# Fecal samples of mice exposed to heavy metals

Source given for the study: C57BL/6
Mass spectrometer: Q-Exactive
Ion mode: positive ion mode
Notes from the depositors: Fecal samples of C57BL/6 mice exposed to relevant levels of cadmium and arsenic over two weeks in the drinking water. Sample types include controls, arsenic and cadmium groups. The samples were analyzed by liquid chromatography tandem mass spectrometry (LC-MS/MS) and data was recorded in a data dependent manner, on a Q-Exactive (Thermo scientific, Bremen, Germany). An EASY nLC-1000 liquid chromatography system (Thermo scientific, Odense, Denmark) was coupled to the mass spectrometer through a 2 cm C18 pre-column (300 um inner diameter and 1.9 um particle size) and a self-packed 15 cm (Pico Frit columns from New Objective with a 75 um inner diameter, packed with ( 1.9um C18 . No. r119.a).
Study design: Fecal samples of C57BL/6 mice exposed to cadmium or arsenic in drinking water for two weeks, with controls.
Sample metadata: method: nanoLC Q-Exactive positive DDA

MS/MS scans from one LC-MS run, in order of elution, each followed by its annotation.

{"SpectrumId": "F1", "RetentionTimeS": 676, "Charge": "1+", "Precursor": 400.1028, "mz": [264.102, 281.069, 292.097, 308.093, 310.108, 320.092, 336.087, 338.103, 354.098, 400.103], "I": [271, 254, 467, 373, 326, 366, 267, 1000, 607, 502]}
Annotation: The ion is C20H18NO8+. Confidence 0.95.
Peak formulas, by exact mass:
m/z 400.103 precursor
m/z 354.098 C19H16NO6+ (loss of CH2O2)
m/z 338.103 C19H16NO5+ (loss of CH2O3)
m/z 336.087 C19H14NO5+ (loss of CH2O2 + H2O)
m/z 320.092 C19H14NO4+ (loss of CH4O4)
m/z 310.108 C18H16NO4+ (loss of C2H2O4)
m/z 308.093 C18H14NO4+ (loss of C2H4O4)
m/z 292.097 C18H14NO3+
m/z 281.069 C16H11NO4+•
m/z 264.102 C17H14NO2+

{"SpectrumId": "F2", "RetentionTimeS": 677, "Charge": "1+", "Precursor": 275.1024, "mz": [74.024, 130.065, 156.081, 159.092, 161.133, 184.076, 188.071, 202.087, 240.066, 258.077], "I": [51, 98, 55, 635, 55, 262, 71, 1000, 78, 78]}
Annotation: The ion is C14H15N2O4+. Confidence 1.00.
Peak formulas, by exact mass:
m/z 258.077 C14H12NO4+ (loss of NH3)
m/z 240.066 C14H10NO3+ (loss of H2O + NH3)
m/z 202.087 C12H12NO2+ (loss of C2H3NO2)
m/z 188.071 C11H10NO2+ (loss of C3H5NO2)
m/z 184.076 C12H10NO+ (loss of C2H5NO3)
m/z 159.092 C10H11N2+
m/z 156.081 C11H10N+
m/z 130.065 C9H8N+
m/z 74.024 C2H4NO2+

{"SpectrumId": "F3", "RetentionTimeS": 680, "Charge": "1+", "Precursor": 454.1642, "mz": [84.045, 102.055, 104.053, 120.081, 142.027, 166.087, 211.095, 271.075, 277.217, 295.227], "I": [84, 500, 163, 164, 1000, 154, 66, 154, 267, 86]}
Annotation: Likely formula C20H27N3O7S ([M+H]+, ion C20H28N3O7S+). Class: Polypeptides. Confidence 0.93.
Peak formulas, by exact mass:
m/z 211.095 C6H15N2O6+
m/z 166.087 C9H12NO2+
m/z 142.027 C6H6O4+•
m/z 120.081 C8H10N+
m/z 104.053 C4H10NS+
m/z 102.055 C4H8NO2+
m/z 84.045 C4H6NO+
Candidates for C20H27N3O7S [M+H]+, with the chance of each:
CSCCC(NC=O)C(=O)NC(CCC(=O)O)C(=O)NC(Cc1ccccc1)C(=O)O (in silico) 21%
other 79%

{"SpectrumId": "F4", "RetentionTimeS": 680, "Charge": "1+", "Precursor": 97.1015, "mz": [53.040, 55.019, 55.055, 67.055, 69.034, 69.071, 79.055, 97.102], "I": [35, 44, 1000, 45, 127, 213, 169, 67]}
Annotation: The ion is C7H13+. Confidence 0.99.
Peak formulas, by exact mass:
m/z 97.102 precursor
m/z 69.071 C5H9+ (loss of C2H4)
m/z 67.055 C5H7+ (loss of C2H6)
m/z 55.055 C4H7+ (loss of C3H6)

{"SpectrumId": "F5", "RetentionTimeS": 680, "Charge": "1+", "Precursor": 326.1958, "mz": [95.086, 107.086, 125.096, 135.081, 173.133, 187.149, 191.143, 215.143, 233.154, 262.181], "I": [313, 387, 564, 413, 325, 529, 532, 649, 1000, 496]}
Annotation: The ion is C17H28NO5+. Confidence 0.98.
Peak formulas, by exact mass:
m/z 262.181 C16H24NO2+ (loss of CH2O2 + H2O)
m/z 233.154 C15H21O2+ (loss of C2H7NO3)
m/z 215.143 C15H19O+
m/z 191.143 C13H19O+
m/z 187.149 C14H19+
m/z 173.133 C13H17+
m/z 135.081 C9H11O+
m/z 125.096 C8H13O+
m/z 107.086 C8H11+
m/z 95.086 C7H11+

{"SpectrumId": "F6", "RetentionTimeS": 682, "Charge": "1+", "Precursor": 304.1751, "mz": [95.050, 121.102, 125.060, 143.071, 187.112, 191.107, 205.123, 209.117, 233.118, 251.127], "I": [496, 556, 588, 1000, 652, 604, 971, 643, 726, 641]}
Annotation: The ion is C14H26NO6+. Confidence 1.00.
Peak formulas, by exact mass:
m/z 233.118 C14H17O3+ (loss of H9NO3)
m/z 209.117 C12H17O3+ (loss of C2H9NO3)
m/z 205.123 C13H17O2+ (loss of CH9NO4)
m/z 191.107 C12H15O2+
m/z 187.112 C13H15O+
m/z 143.071 C7H11O3+
m/z 125.060 C7H9O2+
m/z 121.102 C9H13+
m/z 95.050 C6H7O+

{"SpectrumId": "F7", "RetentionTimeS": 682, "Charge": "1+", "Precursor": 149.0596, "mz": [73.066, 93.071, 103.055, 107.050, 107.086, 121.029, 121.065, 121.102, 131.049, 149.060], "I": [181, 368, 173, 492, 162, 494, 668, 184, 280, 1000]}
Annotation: The ion is C9H9O2+. Confidence 1.00.
Peak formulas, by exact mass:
m/z 149.060 precursor
m/z 131.049 C9H7O+ (loss of H2O)
m/z 121.065 C8H9O+ (loss of CO)
m/z 121.029 C7H5O2+ (loss of C2H4)
m/z 107.050 C7H7O+ (loss of C2H2O)
m/z 103.055 C8H7+ (loss of CH2O2)
m/z 93.071 C7H9+ (loss of C2O2)

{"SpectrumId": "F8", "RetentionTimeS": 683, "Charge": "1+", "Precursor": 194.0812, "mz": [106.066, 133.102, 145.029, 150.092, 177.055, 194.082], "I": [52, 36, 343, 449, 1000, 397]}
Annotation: The ion is C10H12NO3+. Class: Cinnamic acids and derivatives. Confidence 1.00.
Peak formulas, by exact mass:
m/z 194.082 precursor
m/z 177.055 C10H9O3+ (loss of NH3)
m/z 150.092 C9H12NO+ (loss of CO2)
m/z 145.029 C9H5O2+ (loss of CH7NO)
m/z 106.066 C7H8N+ (loss of C3H4O3)
